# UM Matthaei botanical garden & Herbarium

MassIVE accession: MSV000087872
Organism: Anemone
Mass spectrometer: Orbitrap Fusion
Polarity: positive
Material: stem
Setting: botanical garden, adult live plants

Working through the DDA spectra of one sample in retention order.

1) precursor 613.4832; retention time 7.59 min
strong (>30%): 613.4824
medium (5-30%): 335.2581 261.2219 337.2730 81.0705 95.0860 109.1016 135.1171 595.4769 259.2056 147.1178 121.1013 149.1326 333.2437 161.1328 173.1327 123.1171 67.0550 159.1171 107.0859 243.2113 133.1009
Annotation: Ion C39H65O5+, likely [M+H]+ of C39H64O5; structure open. Likely class: Glycerolipids.
Peaks: 67.0550 C5H7+; 81.0705 C6H9+; 95.0860 C7H11+; 107.0859 C8H11+; 109.1016 C8H13+; 121.1013 C9H13+; 123.1171 C9H15+; 133.1009 C10H13+; 135.1171 C10H15+; 147.1178 C11H15+; 149.1326 C11H17+; 159.1171 C12H15+; 161.1328 C12H17+; 173.1327 C13H17+; 243.2113 C18H27+; 259.2056 C18H27O+; 261.2219 C18H29O+; 333.2437 C21H33O3+; 335.2581 C21H35O3+; 337.2730 C21H37O3+; 613.4824 C39H65O5+ precursor

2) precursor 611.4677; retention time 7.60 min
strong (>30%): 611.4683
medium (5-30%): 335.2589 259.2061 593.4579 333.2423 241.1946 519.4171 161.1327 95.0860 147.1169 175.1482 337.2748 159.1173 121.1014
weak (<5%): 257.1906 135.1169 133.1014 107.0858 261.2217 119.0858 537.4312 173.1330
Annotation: Ion formula C39H63O5+; adduct and structure open.
Peaks: 95.0860 C7H11+; 107.0858 C8H11+; 119.0858 C9H11+; 121.1014 C9H13+; 133.1014 C10H13+; 135.1169 C10H15+; 147.1169 C11H15+; 159.1173 C12H15+; 161.1327 C12H17+; 173.1330 C13H17+; 175.1482 C13H19+; 241.1946 C18H25+; 257.1906 C18H25O+; 259.2061 C18H27O+; 261.2217 C18H29O+; 333.2423 C21H33O3+; 335.2589 C21H35O3+; 337.2748 C21H37O3+; 537.4312 C36H57O3+ loss of C3H6O2; 593.4579 C39H61O4+ loss of H2O; 611.4683 C39H63O5+ precursor

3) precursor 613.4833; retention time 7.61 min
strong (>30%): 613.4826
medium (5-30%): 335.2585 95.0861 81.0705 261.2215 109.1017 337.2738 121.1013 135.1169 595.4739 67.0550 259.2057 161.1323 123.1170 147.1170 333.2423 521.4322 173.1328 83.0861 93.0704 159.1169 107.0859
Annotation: Ion C39H65O5+, likely [M+H]+ of C39H64O5; structure open. Likely class: Glycerolipids.
Peaks: 67.0550 C5H7+; 81.0705 C6H9+; 83.0861 C6H11+; 93.0704 C7H9+; 95.0861 C7H11+; 107.0859 C8H11+; 109.1017 C8H13+; 121.1013 C9H13+; 123.1170 C9H15+; 135.1169 C10H15+; 147.1170 C11H15+; 159.1169 C12H15+; 161.1323 C12H17+; 173.1328 C13H17+; 259.2057 C18H27O+; 261.2215 C18H29O+; 333.2423 C21H33O3+; 335.2585 C21H35O3+; 337.2738 C21H37O3+; 595.4739 C39H63O4+ loss of H2O; 613.4826 C39H65O5+ precursor

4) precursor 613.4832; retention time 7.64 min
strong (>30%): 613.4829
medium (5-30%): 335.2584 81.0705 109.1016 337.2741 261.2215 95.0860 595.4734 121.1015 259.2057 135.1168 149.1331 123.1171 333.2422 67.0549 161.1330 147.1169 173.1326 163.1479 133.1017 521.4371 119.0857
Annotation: Ion C39H65O5+, likely [M+H]+ of C39H64O5; structure open. Likely class: Glycerolipids.
Peaks: 67.0549 C5H7+; 81.0705 C6H9+; 95.0860 C7H11+; 109.1016 C8H13+; 119.0857 C9H11+; 121.1015 C9H13+; 123.1171 C9H15+; 133.1017 C10H13+; 135.1168 C10H15+; 147.1169 C11H15+; 149.1331 C11H17+; 161.1330 C12H17+; 163.1479 C12H19+; 173.1326 C13H17+; 259.2057 C18H27O+; 261.2215 C18H29O+; 333.2422 C21H33O3+; 335.2584 C21H35O3+; 337.2741 C21H37O3+; 521.4371 C36H57O2+ loss of C3H8O3; 595.4734 C39H63O4+ loss of H2O; 613.4829 C39H65O5+ precursor

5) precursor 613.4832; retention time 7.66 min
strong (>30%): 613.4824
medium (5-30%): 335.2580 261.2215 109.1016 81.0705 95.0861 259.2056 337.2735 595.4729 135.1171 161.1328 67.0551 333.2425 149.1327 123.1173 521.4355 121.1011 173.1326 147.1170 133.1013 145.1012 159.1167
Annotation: Ion C39H65O5+, likely [M+H]+ of C39H64O5; structure open. Likely class: Glycerolipids.
Peaks: 67.0551 C5H7+; 81.0705 C6H9+; 95.0861 C7H11+; 109.1016 C8H13+; 121.1011 C9H13+; 123.1173 C9H15+; 133.1013 C10H13+; 135.1171 C10H15+; 145.1012 C11H13+; 147.1170 C11H15+; 149.1327 C11H17+; 159.1167 C12H15+; 161.1328 C12H17+; 173.1326 C13H17+; 259.2056 C18H27O+; 261.2215 C18H29O+; 333.2425 C21H33O3+; 335.2580 C21H35O3+; 337.2735 C21H37O3+; 521.4355 C36H57O2+ loss of C3H8O3; 595.4729 C39H63O4+ loss of H2O; 613.4824 C39H65O5+ precursor

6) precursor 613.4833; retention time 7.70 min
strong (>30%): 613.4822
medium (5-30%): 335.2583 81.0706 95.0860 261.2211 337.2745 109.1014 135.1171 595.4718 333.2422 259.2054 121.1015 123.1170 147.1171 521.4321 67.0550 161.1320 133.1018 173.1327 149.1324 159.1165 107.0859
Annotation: Ion C39H65O5+, likely [M+H]+ of C39H64O5; structure open. Likely class: Glycerolipids.
Peaks: 67.0550 C5H7+; 81.0706 C6H9+; 95.0860 C7H11+; 107.0859 C8H11+; 109.1014 C8H13+; 121.1015 C9H13+; 123.1170 C9H15+; 133.1018 C10H13+; 135.1171 C10H15+; 147.1171 C11H15+; 149.1324 C11H17+; 159.1165 C12H15+; 161.1320 C12H17+; 173.1327 C13H17+; 259.2054 C18H27O+; 261.2211 C18H29O+; 333.2422 C21H33O3+; 335.2583 C21H35O3+; 337.2745 C21H37O3+; 595.4718 C39H63O4+ loss of H2O; 613.4822 C39H65O5+ precursor

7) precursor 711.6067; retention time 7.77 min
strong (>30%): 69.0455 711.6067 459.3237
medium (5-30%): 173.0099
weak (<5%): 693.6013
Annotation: No confident match or formula.

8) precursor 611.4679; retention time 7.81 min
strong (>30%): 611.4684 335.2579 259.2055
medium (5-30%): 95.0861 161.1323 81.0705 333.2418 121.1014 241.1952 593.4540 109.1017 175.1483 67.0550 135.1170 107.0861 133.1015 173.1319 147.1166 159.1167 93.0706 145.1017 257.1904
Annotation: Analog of DG 36:6; mass difference -2.0157, -H2. That gives C39H62O5 ([M+H]+). The link is tentative.
Peaks: 67.0550 C5H7+; 81.0705 C6H9+; 93.0706 C7H9+; 95.0861 C7H11+; 107.0861 C8H11+; 109.1017 C8H13+; 121.1014 C9H13+; 133.1015 C10H13+; 135.1170 C10H15+; 145.1017 C11H13+; 147.1166 C11H15+; 159.1167 C12H15+; 161.1323 C12H17+; 173.1319 C13H17+; 175.1483 C13H19+; 257.1904 C18H25O+; 259.2055 C18H27O+; 333.2418 C21H33O3+; 335.2579 C21H35O3+; 611.4684 C39H63O5+ precursor

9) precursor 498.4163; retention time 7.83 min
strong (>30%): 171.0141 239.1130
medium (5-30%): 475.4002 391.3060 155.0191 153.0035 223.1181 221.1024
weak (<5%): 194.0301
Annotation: Unknown.

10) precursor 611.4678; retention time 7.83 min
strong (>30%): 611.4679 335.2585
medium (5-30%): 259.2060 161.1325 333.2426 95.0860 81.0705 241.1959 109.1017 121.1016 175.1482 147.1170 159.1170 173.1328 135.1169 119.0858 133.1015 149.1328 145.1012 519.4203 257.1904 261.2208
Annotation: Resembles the [M+H]+ spectrum of DG 36:6 (m/z 613.4827); the precursor differs by -H2. That gives C39H62O5 ([M+H]+). The link is tentative.
Peaks: 81.0705 C6H9+; 95.0860 C7H11+; 109.1017 C8H13+; 119.0858 C9H11+; 121.1016 C9H13+; 133.1015 C10H13+; 135.1169 C10H15+; 145.1012 C11H13+; 147.1170 C11H15+; 149.1328 C11H17+; 159.1170 C12H15+; 161.1325 C12H17+; 173.1328 C13H17+; 175.1482 C13H19+; 257.1904 C18H25O+; 259.2060 C18H27O+; 261.2208 C18H29O+; 333.2426 C21H33O3+; 335.2585 C21H35O3+; 611.4679 C39H63O5+ precursor

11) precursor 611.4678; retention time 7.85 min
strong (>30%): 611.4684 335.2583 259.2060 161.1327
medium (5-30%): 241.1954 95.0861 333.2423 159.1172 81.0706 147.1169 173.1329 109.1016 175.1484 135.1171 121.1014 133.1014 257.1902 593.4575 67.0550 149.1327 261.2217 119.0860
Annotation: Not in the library, but it fragments like DG 36:6 offset by -2.0157 = -H2. That gives C39H62O5 ([M+H]+). The formula is firmer than the structure.
Peaks: 67.0550 C5H7+; 81.0706 C6H9+; 95.0861 C7H11+; 109.1016 C8H13+; 119.0860 C9H11+; 121.1014 C9H13+; 133.1014 C10H13+; 135.1171 C10H15+; 147.1169 C11H15+; 149.1327 C11H17+; 159.1172 C12H15+; 161.1327 C12H17+; 173.1329 C13H17+; 175.1484 C13H19+; 257.1902 C18H25O+; 259.2060 C18H27O+; 261.2217 C18H29O+; 333.2423 C21H33O3+; 335.2583 C21H35O3+; 611.4684 C39H63O5+ precursor

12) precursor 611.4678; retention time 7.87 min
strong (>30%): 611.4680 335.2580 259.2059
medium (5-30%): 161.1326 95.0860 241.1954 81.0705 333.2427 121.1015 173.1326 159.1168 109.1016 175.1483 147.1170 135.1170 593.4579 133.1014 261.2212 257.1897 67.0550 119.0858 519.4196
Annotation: Level 3: related to DG 36:6, with -H2 (-2.0157 Da). That gives C39H62O5 ([M+H]+). The formula is firmer than the structure.
Peaks: 67.0550 C5H7+; 81.0705 C6H9+; 95.0860 C7H11+; 109.1016 C8H13+; 119.0858 C9H11+; 121.1015 C9H13+; 133.1014 C10H13+; 135.1170 C10H15+; 147.1170 C11H15+; 159.1168 C12H15+; 161.1326 C12H17+; 173.1326 C13H17+; 175.1483 C13H19+; 257.1897 C18H25O+; 259.2059 C18H27O+; 261.2212 C18H29O+; 333.2427 C21H33O3+; 335.2580 C21H35O3+; 611.4680 C39H63O5+ precursor

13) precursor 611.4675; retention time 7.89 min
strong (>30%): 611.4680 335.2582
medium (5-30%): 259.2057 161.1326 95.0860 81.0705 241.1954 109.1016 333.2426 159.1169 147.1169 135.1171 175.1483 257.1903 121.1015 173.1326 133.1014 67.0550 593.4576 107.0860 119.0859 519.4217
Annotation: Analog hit: DG 36:6 | [M+H]+ | delta -2.0157 | -H2. Likely C39H62O5, observed as [M+H]+. The link is tentative.
Peaks: 67.0550 C5H7+; 81.0705 C6H9+; 95.0860 C7H11+; 107.0860 C8H11+; 109.1016 C8H13+; 119.0859 C9H11+; 121.1015 C9H13+; 133.1014 C10H13+; 135.1171 C10H15+; 147.1169 C11H15+; 159.1169 C12H15+; 161.1326 C12H17+; 173.1326 C13H17+; 175.1483 C13H19+; 257.1903 C18H25O+; 259.2057 C18H27O+; 333.2426 C21H33O3+; 335.2582 C21H35O3+; 611.4680 C39H63O5+ precursor

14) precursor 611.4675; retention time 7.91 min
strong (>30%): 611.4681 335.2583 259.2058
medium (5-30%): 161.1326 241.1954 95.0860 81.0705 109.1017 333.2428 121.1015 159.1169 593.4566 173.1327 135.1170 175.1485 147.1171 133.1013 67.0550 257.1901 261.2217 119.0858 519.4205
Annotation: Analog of DG 36:6; mass difference -2.0157, -H2. Likely C39H62O5, observed as [M+H]+. The link is tentative.
Peaks: 67.0550 C5H7+; 81.0705 C6H9+; 95.0860 C7H11+; 109.1017 C8H13+; 119.0858 C9H11+; 121.1015 C9H13+; 133.1013 C10H13+; 135.1170 C10H15+; 147.1171 C11H15+; 159.1169 C12H15+; 161.1326 C12H17+; 173.1327 C13H17+; 175.1485 C13H19+; 257.1901 C18H25O+; 259.2058 C18H27O+; 261.2217 C18H29O+; 333.2428 C21H33O3+; 335.2583 C21H35O3+; 611.4681 C39H63O5+ precursor

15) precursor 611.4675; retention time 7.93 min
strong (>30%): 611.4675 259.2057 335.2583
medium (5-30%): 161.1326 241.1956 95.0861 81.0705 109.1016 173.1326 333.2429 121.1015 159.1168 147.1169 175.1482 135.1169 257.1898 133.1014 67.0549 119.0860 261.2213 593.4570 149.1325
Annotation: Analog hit: DG 36:6 | [M+H]+ | delta -2.0157 | -H2. Likely C39H62O5, observed as [M+H]+. The link is tentative.
Peaks: 67.0549 C5H7+; 81.0705 C6H9+; 95.0861 C7H11+; 109.1016 C8H13+; 119.0860 C9H11+; 121.1015 C9H13+; 133.1014 C10H13+; 135.1169 C10H15+; 147.1169 C11H15+; 149.1325 C11H17+; 159.1168 C12H15+; 161.1326 C12H17+; 173.1326 C13H17+; 175.1482 C13H19+; 257.1898 C18H25O+; 259.2057 C18H27O+; 261.2213 C18H29O+; 333.2429 C21H33O3+; 335.2583 C21H35O3+; 611.4675 C39H63O5+ precursor

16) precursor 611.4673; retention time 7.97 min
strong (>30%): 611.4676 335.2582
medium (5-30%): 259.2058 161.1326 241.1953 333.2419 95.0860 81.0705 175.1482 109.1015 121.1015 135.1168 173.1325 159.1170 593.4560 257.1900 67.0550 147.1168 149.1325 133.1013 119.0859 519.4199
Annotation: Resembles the [M+H]+ spectrum of DG 36:6 (m/z 613.4827); the precursor differs by -H2. Likely C39H62O5, observed as [M+H]+. Treat the relationship as a lead only.
Peaks: 67.0550 C5H7+; 81.0705 C6H9+; 95.0860 C7H11+; 109.1015 C8H13+; 119.0859 C9H11+; 121.1015 C9H13+; 133.1013 C10H13+; 135.1168 C10H15+; 147.1168 C11H15+; 149.1325 C11H17+; 159.1170 C12H15+; 161.1326 C12H17+; 173.1325 C13H17+; 175.1482 C13H19+; 257.1900 C18H25O+; 259.2058 C18H27O+; 333.2419 C21H33O3+; 335.2582 C21H35O3+; 611.4676 C39H63O5+ precursor

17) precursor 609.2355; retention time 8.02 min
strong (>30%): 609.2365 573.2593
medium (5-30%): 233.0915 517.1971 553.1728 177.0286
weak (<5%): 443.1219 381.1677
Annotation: Best formula C32H32ClF3N6O as [M+H]+; not identified further.
Peaks: 381.1677 C16H25ClF3N4O+; 443.1219 C21H18ClF2N6O+; 553.1728 C28H25ClF3N6O+ loss of C4H8; 573.2593 C32H32F3N6O+ loss of HCl; 609.2365 C32H33ClF3N6O+ precursor

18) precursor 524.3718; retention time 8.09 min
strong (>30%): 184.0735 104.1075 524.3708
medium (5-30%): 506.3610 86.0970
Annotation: Lipid: LPC 18:0 (C26H54NO7P, [M+H]+).
Peaks: 86.0970 C5H12N+; 104.1075 C5H14NO+; 184.0735 C5H15NO4P+; 506.3610 C26H53NO6P+ loss of H2O; 524.3708 C26H55NO7P+ precursor

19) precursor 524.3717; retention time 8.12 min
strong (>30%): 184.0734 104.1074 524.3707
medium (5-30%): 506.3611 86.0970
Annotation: Lipid: LPC 18:0 (C26H54NO7P, [M+H]+). Branching and the place of the chain on the backbone are not determined.
Peaks: 86.0970 C5H12N+; 104.1074 C5H14NO+; 184.0734 C5H15NO4P+; 506.3611 C26H53NO6P+ loss of H2O; 524.3707 C26H55NO7P+ precursor

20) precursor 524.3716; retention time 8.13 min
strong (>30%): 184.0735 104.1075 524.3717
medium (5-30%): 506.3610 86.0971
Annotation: Fragments are those of a lysophosphatidylcholine. Mass fits LPC 18:0, C26H54NO7P, as [M+H]+.
Peaks: 86.0971 C5H12N+; 104.1075 C5H14NO+; 184.0735 C5H15NO4P+; 506.3610 C26H53NO6P+ loss of H2O; 524.3717 C26H55NO7P+ precursor

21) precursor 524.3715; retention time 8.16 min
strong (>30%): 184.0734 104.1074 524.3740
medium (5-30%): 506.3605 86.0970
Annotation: lysophosphatidylcholine; LPC 18:0; C26H54NO7P; [M+H]+.
Peaks: 86.0970 C5H12N+; 104.1074 C5H14NO+; 184.0734 C5H15NO4P+; 506.3605 C26H53NO6P+ loss of H2O; 524.3740 C26H55NO7P+ precursor

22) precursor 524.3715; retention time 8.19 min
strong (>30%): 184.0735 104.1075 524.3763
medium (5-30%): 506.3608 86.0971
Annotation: Level 3: LPC 18:0 | C26H54NO7P | [M+H]+.
Peaks: 86.0971 C5H12N+; 104.1075 C5H14NO+; 184.0735 C5H15NO4P+; 506.3608 C26H53NO6P+ loss of H2O; 524.3763 C26H55NO7P+ precursor

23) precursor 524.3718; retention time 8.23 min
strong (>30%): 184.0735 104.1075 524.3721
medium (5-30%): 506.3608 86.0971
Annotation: Lipid: LPC 18:0 (C26H54NO7P, [M+H]+).
Peaks: 86.0971 C5H12N+; 104.1075 C5H14NO+; 184.0735 C5H15NO4P+; 506.3608 C26H53NO6P+ loss of H2O; 524.3721 C26H55NO7P+ precursor

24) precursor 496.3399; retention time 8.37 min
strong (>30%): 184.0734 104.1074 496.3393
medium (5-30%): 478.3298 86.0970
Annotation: Fragments are those of a lysophosphatidylcholine. Mass fits LPC 16:0, C24H50NO7P, as [M+H]+.
Peaks: 86.0970 C5H12N+; 104.1074 C5H14NO+; 184.0734 C5H15NO4P+; 478.3298 C24H49NO6P+ loss of H2O; 496.3393 C24H51NO7P+ precursor

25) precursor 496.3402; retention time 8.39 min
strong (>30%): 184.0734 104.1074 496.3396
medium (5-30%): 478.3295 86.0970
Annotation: [M+H]+ of LPC 16:0, C24H50NO7P (rule-based lipid annotation). The spectrum gives chain length, not branching or attachment site.
Peaks: 86.0970 C5H12N+; 104.1074 C5H14NO+; 184.0734 C5H15NO4P+; 478.3295 C24H49NO6P+ loss of H2O; 496.3396 C24H51NO7P+ precursor
